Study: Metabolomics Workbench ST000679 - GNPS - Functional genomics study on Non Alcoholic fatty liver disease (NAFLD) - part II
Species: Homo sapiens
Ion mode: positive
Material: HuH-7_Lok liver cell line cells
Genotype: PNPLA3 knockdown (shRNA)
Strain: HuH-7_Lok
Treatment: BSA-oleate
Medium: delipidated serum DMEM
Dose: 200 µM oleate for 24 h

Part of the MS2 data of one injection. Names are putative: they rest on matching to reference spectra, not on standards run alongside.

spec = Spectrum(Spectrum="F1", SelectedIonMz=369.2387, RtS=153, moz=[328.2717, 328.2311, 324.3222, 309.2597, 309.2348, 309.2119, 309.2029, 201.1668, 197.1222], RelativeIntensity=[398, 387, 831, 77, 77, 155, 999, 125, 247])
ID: Unknown.

spec = Spectrum(Spectrum="F2", SelectedIonMz=557.3903, Z="1+", RtS=166, moz=[557.3882, 555.6044, 548.8992, 436.3241, 126.0354, 122.0708], RelativeIntensity=[999, 6, 10, 281, 10, 209], annotation=["precursor", "", "", "C26H46NO2S+", "", "C6H8N3+"])
ID: C32H53N4O2S+; most likely C32H53N4O2S as [M]+. No structure assigned. Class: Diazines. (p = 0.95).
Ranked candidates for C32H53N4O2S [M]+: CCCCCCCCC=CCCCCCCCCCC(=O)OCCc1sc[n+](Cc2cnc(C)nc2N)c1C (in silico), p=0.12; CCCCCCCCC=CCCCCCCCCCC(=O)Nc1nc(C)ncc1C[n+]1csc(CCO)c1C (in silico), p=0.08; something else, p=0.80

spec = Spectrum(Spectrum="F3", SelectedIonMz=357.2996, Z="1+", RtS=171, moz=[357.2998, 339.2890, 283.2622, 265.2525, 247.2417, 191.1796, 163.1480, 149.1320, 135.1172, 121.1016, 109.1016, 107.0859, 97.1008, 95.0860, 93.0704, 83.0869, 81.0712, 69.0710], RelativeIntensity=[999, 827, 128, 669, 360, 31, 41, 54, 106, 110, 36, 30, 32, 53, 32, 31, 44, 35], annotation=["precursor", "C21H39O3+", "C18H35O2+", "C18H33O+", "C18H31+", "C14H23+", "C12H19+", "C11H17+", "C10H15+", "C9H13+", "C8H13+", "C8H11+", "C7H13+", "C7H11+", "C7H9+", "", "", ""])
ID: Lipid MG 18:1 (C21H40O4, [M+H]+), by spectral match.

spec = Spectrum(Spectrum="F4", SelectedIonMz=374.3264, Z="1+", RtS=172, moz=[374.3271, 357.3003, 339.2898, 283.2626, 265.2525, 247.2415, 165.1634, 163.1487, 151.1482, 149.1321, 135.1164, 121.1011, 109.1020, 97.1020, 95.0861, 83.0864, 81.0711, 69.0721], RelativeIntensity=[322, 884, 999, 132, 757, 339, 25, 30, 26, 56, 108, 98, 36, 32, 53, 37, 41, 35], annotation=["precursor", "C21H41O4+", "C21H39O3+", "C18H35O2+", "C18H33O+", "C18H31+", "", "", "", "C11H17+", "C10H15+", "C9H13+", "", "", "C7H11+", "", "", ""])
ID: Lipid MG 18:1 (C21H40O4, [M+NH4]+); chains and positions are not fixed. (p = 0.91)

spec = Spectrum(Spectrum="F5", SelectedIonMz=146.1640, Z="1+", RtS=173, moz=[146.1627, 129.1388, 112.1117, 104.9914, 84.0808, 75.0902, 72.0818, 58.0675], RelativeIntensity=[999, 198, 292, 49, 185, 25, 790, 59], annotation=["", "C7H17N2+", "", "", "", "", "C4H10N+ (piece *CCCCN)", ""])
ID: Neutral formula C7H19N3 ([M+H]+); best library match spermidine, SMILES NCCCCNCCCN.

spec = Spectrum(Spectrum="F6", SelectedIonMz=448.3781, Z="1+", RtS=182, moz=[448.3811, 431.3470, 431.3160, 413.3440, 385.3475, 367.3527, 367.3337, 347.2250, 259.1647, 241.2078, 219.2041, 213.1530, 184.0797, 184.0684, 170.1339, 133.1040, 121.0938, 59.0645], RelativeIntensity=[863, 121, 40, 999, 740, 80, 99, 108, 115, 40, 67, 47, 81, 44, 42, 52, 69, 50], annotation=["precursor", "", "", "C28H45O2+", "C27H45O+", "", "C27H43+", "", "", "", "", "", "", "", "", "", "", ""])
ID: Composition C28H50NO3+; not identified further. Class: Steroids and steroid derivatives. (p = 0.93)

spec = Spectrum(Spectrum="F7", SelectedIonMz=400.3416, Z="1+", RtS=192, moz=[400.3411, 383.3148, 365.3039, 291.2669, 273.2577, 207.2081, 193.1934, 191.1776, 189.1625, 175.1463, 161.1309, 147.1200, 133.1002, 123.1168, 121.1019, 109.0993, 95.0876, 81.0709], RelativeIntensity=[662, 563, 581, 999, 509, 41, 47, 36, 37, 42, 65, 37, 48, 37, 47, 56, 59, 50], annotation=["precursor", "C23H43O4+", "C23H41O3+", "C20H35O+", "C20H33+", "", "", "", "", "", "", "", "C10H13+", "", "C9H13+", "", "", "C6H9+"])
ID: Composition C23H46NO4+; not identified further. (p = 1.00)

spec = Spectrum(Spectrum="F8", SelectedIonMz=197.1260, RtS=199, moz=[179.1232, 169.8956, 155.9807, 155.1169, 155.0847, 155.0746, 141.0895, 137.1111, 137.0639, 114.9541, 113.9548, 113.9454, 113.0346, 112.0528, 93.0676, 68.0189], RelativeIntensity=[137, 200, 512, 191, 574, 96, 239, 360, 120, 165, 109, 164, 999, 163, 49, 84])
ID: Not annotated.

spec = Spectrum(Spectrum="F9", SelectedIonMz=244.1909, Z="1+", RtS=199, moz=[244.1917, 227.1637, 227.1250, 226.1810, 209.1511, 198.1862, 184.0816, 181.1576, 180.1818, 163.1485, 143.0550, 124.0239, 121.1010, 95.0885, 83.0878, 81.0706, 69.0733, 55.0569], RelativeIntensity=[999, 558, 120, 265, 79, 77, 115, 351, 73, 245, 87, 61, 133, 70, 90, 63, 67, 93], annotation=["precursor", "C13H23O3+", "", "C13H24NO2+", "", "C12H24NO+", "", "C12H21O+", "", "C12H19+", "", "", "C9H13+", "", "", "C6H9+", "", ""])
ID: Composition C13H26NO3+; not identified further. (p = 1.00).
Ranked candidates for C13H25NO3 [M+H]+: 13-amino-13-oxotridecanoic acid, NC(=O)CCCCCCCCCCCC(=O)O (in silico), p=0.11; something else, p=0.89

spec = Spectrum(Spectrum="F10", SelectedIonMz=371.3155, Z="1+", RtS=204, moz=[371.3131, 259.1895, 241.1783, 147.0641, 129.0540, 111.0436, 101.0589, 83.0490, 71.0859, 59.0613, 57.0713], RelativeIntensity=[999, 248, 243, 177, 693, 208, 111, 40, 37, 38, 21], annotation=["precursor", "C14H27O4+ (piece *OC(=O)CCCCC(=O)OCC(CC)CCCC)", "", "", "C6H9O3+", "C6H7O2+", "C5H9O2+", "C5H7O+", "C5H11+", "", ""])
ID: C22H42O4, seen as [M+H]+. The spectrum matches Di(2-ethylhexyl) adipate, CCCCC(CC)COC(=O)CCCCC(=O)OCC(CC)CCCC (MSI level 2).

spec = Spectrum(Spectrum="F11", SelectedIonMz=143.1167, Z="1+", RtS=211, moz=[143.1179, 125.1023, 102.0911, 101.1065, 84.0820, 83.0592, 60.0800, 60.0496, 60.0437, 59.0620, 55.0604], RelativeIntensity=[999, 58, 266, 504, 242, 27, 23, 54, 20, 270, 11], annotation=["precursor", "", "C5H12NO+", "C5H13N2+", "", "", "C3H10N+", "", "", "", ""])
ID: Composition C7H15N2O+; not identified further. (p = 0.97)

spec = Spectrum(Spectrum="F12", SelectedIonMz=653.2811, Z="1+", RtS=223, moz=[653.2811, 651.2042, 597.2194, 541.1561, 485.0859, 409.0673, 353.0008, 329.0973, 273.0377], RelativeIntensity=[999, 8, 241, 108, 10, 25, 10, 20, 6], annotation=["precursor", "", "C32H32F3N2O6+", "C28H24F3N2O6+", "", "C23H12F3O4+", "", "", ""])
ID: Precursor ion composition C36H40F3N2O6+; no structure assigned.

spec = Spectrum(Spectrum="F13", SelectedIonMz=494.3585, Z="1+", RtS=227, moz=[494.3617, 476.3516, 476.2435, 451.3146, 420.3232, 340.3571, 322.3457, 155.0094], RelativeIntensity=[999, 122, 11, 12, 30, 116, 271, 9], annotation=["precursor", "C25H51NO5P+", "", "", "C22H47NO4P+", "C22H46NO+", "C22H44N+", ""])
ID: Lipid LPE O-20:1 (C25H52NO6P, [M+H]+); chains and positions are not fixed. (p = 0.91)

spec = Spectrum(Spectrum="F14", SelectedIonMz=424.2550, Z="1+", RtS=240, moz=[424.2534, 407.3293, 407.2277, 323.2199, 295.1035, 239.1467, 182.9773, 164.9663, 136.9722, 108.9768, 106.9624, 78.9666, 71.0859, 57.0711], RelativeIntensity=[250, 23, 999, 26, 405, 32, 876, 554, 635, 55, 26, 35, 32, 24], annotation=["precursor", "", "C20H39O4S2+", "", "C12H23O4S2+", "", "C4H7O4S2+", "", "C3H5O2S2+", "C2H5OS2+", "", "", "", ""])
ID: C20H42NO4S2+; most likely C20H38O4S2 as [M+NH4]+. No structure assigned. (p = 0.95).
Ranked candidates for C20H38O4S2 [M+NH4]+: CCCCC(CC)COC(=O)CSSCC(=O)OCC(CC)CCCC, p=0.29; CC(C)CCCCCOC(=O)CSSCC(=O)OCCCCCC(C)C, p=0.14; octyl 2-[(2-octoxy-2-oxoethyl)disulfanyl]acetate, CCCCCCCCOC(=O)CSSCC(=O)OCCCCCCCC, p=0.07; CCCCC(C)CCOC(=O)CSSCC(=O)OCCC(C)CCCC, p=0.04; CC(C)CCC(C)COC(=O)CSSCC(=O)OCC(C)CCC(C)C, p=0.03; something else, p=0.43

spec = Spectrum(Spectrum="F15", SelectedIonMz=436.3410, Z="1+", RtS=243, moz=[436.3417, 391.2843, 279.1590, 261.1470, 167.0330, 149.0231, 113.1335, 71.0869], RelativeIntensity=[999, 757, 113, 45, 131, 647, 31, 24], annotation=["precursor", "C24H39O4+", "C16H23O4+", "", "C8H7O4+", "C8H5O3+", "C8H17+", ""])
ID: C26H46NO4+; most likely C26H42O4 as [M+NH4]+. No structure assigned. (p = 0.94)

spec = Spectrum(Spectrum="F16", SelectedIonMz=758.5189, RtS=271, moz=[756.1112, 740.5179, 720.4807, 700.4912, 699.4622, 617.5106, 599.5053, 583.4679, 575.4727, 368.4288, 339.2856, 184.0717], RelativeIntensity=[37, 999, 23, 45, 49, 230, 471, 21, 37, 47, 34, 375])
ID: No confident match or formula.

spec = Spectrum(Spectrum="F17", SelectedIonMz=810.5278, Z="1+", RtS=277, moz=[810.5297, 793.5016, 775.4892, 621.4902, 385.2731, 311.2572], RelativeIntensity=[900, 423, 132, 36, 808, 999], annotation=["precursor", "C44H74O10P+", "C44H72O9P+", "", "", "C19H35O3+"])
ID: C44H77NO10P+; most likely C44H73O10P as [M+NH4]+. No structure assigned. (p = 0.98)

spec = Spectrum(Spectrum="F18", SelectedIonMz=430.3893, Z="1+", RtS=283, moz=[430.3881, 413.3602, 395.3508, 367.3310, 321.3169, 303.3047, 149.1348, 135.1146, 121.0988, 97.1005, 95.0872, 83.0895, 81.0713, 55.0552], RelativeIntensity=[398, 768, 999, 22, 550, 145, 36, 25, 22, 22, 40, 21, 36, 22], annotation=["precursor", "C25H49O4+", "C25H47O3+", "", "C22H41O+", "C22H39+", "", "", "", "", "", "", "", ""])
ID: Composition C25H52NO4+; not identified further. Class: Glycerolipids. (p = 0.97)

spec = Spectrum(Spectrum="F19", SelectedIonMz=860.5397, Z="1+", RtS=285, moz=[843.5177, 842.6017, 842.5576, 825.5061, 824.5781, 807.5106, 643.2926, 385.2721, 361.2733, 240.1378, 184.0716], RelativeIntensity=[405, 60, 24, 142, 50, 28, 21, 999, 961, 26, 121], annotation=["C48H76O10P+", "", "", "C48H74O9P+", "", "", "", "", "C23H37O3+", "", ""])
ID: Tentative composition C48H79NO10P+.

spec = Spectrum(Spectrum="F20", SelectedIonMz=764.5219, Z="1+", RtS=286, moz=[764.5261, 747.5150, 746.5358, 704.3038, 663.3184, 623.5019, 621.3087, 565.2464, 509.1895, 339.2891, 267.2099, 201.1632, 184.0730, 144.1145, 143.1543, 143.1183], RelativeIntensity=[999, 11, 11, 26, 14, 430, 114, 15, 12, 73, 11, 9, 27, 9, 30, 18], annotation=["precursor", "", "", "", "", "", "", "", "", "C21H39O3+", "", "", "C5H15NO4P+", "", "", ""])
ID: The ion is best explained as C43H75NO8P+.

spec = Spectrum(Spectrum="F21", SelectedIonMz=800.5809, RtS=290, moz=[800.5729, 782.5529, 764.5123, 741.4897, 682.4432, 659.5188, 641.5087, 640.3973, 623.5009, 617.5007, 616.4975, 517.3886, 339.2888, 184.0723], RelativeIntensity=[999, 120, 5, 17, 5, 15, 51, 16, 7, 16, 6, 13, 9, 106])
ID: Not annotated.

spec = Spectrum(Spectrum="F22", SelectedIonMz=836.5438, Z="1+", RtS=290, moz=[836.5409, 819.5146, 801.5049, 783.4896, 778.5836, 647.4993, 385.2726, 361.2723, 337.2729], RelativeIntensity=[788, 439, 151, 32, 115, 41, 754, 21, 999], annotation=["precursor", "C46H76O10P+", "C46H74O9P+", "", "", "", "", "", "C21H37O3+"])
ID: C46H79NO10P+; most likely C46H75O10P as [M+NH4]+. No structure assigned. (p = 0.98)

spec = Spectrum(Spectrum="F23", SelectedIonMz=621.3086, Z="1+", RtS=291, moz=[621.3110, 619.3239, 565.2478, 509.1861, 453.1228, 433.1536, 397.0595, 377.0908, 335.1769, 297.1266, 279.1147, 271.2060, 241.0626, 223.0518, 215.1428], RelativeIntensity=[999, 6, 209, 275, 80, 17, 16, 7, 52, 7, 49, 34, 6, 48, 14], annotation=["precursor", "", "C29H43O7P2+", "C25H35O7P2+", "C21H27O7P2+", "C19H31O7P2+", "C17H19O7P2+", "", "", "", "C15H20O3P+", "C19H27O+", "", "C11H12O3P+", "C15H19O+"])
ID: C33H51O7P2+; most likely C33H50O7P2 as [M+H]+. No structure assigned. Class: Benzene and substituted derivatives. (p = 0.93).
Ranked candidates for C33H50O7P2 [M+H]+: CC(C)(C)c1ccc(OP2OCC3(CO2)COP(=O)(Oc2ccc(C(C)(C)C)cc2C(C)(C)C)OC3)c(C(C)(C)C)c1, p=0.30; CC(C)(C)c1ccc(OP2(=O)OCC3(CO2)COP(=O)(c2ccc(C(C)(C)C)cc2C(C)(C)C)OC3)c(C(C)(C)C)c1 (in silico), p=0.04; something else, p=0.66

spec = Spectrum(Spectrum="F24", SelectedIonMz=419.3159, Z="1+", RtS=298, moz=[419.3166, 402.3424, 293.1754, 275.1646, 167.0356, 149.0233, 127.1476, 121.0285, 85.1026, 71.0869, 57.0728], RelativeIntensity=[999, 46, 89, 153, 26, 786, 121, 22, 83, 115, 45], annotation=["precursor", "", "C17H25O4+", "C17H23O3+", "", "C8H5O3+", "C9H19+", "", "", "", ""])
ID: Composition C26H43O4+; not identified further. (p = 0.99)

spec = Spectrum(Spectrum="F25", SelectedIonMz=762.5258, Z="1+", RtS=303, moz=[762.5200, 745.5034, 744.5475, 744.4822, 727.4966, 709.4793, 704.5179, 703.5098, 703.4477, 697.5176, 675.5417, 621.5452, 603.5157, 573.4880, 339.2906, 337.2828, 309.2416, 184.0731], RelativeIntensity=[626, 398, 137, 36, 188, 124, 135, 47, 26, 35, 324, 33, 132, 319, 999, 28, 525, 205], annotation=["precursor", "C40H74O10P+", "", "", "", "C40H70O8P+", "", "", "", "", "", "", "", "C37H65O4+", "C21H39O3+", "", "C19H33O3+", "C5H15NO4P+"])
ID: Formula only (level 4): ion C40H77NO10P+; adduct uncertain.

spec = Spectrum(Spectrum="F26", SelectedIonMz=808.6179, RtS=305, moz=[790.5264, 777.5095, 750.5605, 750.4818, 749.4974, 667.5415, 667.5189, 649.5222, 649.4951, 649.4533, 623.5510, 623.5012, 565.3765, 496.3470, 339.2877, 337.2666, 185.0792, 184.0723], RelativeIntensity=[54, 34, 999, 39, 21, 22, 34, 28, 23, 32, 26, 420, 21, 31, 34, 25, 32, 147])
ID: No confident match or formula.

spec = Spectrum(Spectrum="F27", SelectedIonMz=697.5240, Z="1+", RtS=306, moz=[697.5244, 638.4515, 514.4597, 474.4688, 146.9812], RelativeIntensity=[999, 378, 220, 8, 9], annotation=["precursor", "C34H66NNaO6P+", "", "", ""])
ID: Lipid SM 32:1;O2 (C37H75N2O6P, [M+Na]+); chains and positions are not fixed. (p = 0.96)

spec = Spectrum(Spectrum="F28", SelectedIonMz=764.5427, Z="1+", RtS=311, moz=[764.5428, 747.5154, 729.5051, 711.4967, 623.5046, 575.5027, 339.2891, 337.2735, 313.2720, 311.2575, 184.0725], RelativeIntensity=[723, 494, 121, 31, 56, 55, 999, 20, 41, 887, 38], annotation=["precursor", "C40H76O10P+", "C40H74O9P+", "", "", "C37H67O4+", "C21H39O3+", "", "C19H37O3+", "C19H35O3+", ""])
ID: Tentative composition C40H79NO10P+.

spec = Spectrum(Spectrum="F29", SelectedIonMz=702.5059, Z="1+", RtS=312, moz=[700.3204, 684.5482, 185.0758, 184.0729, 124.9992], RelativeIntensity=[32, 60, 208, 999, 37], annotation=["", "", "", "C5H15NO4P+", ""])
ID: Fragments are those of a phosphatidylcholine. Mass fits PC 30:2, C38H72NO8P, as [M+H]+.
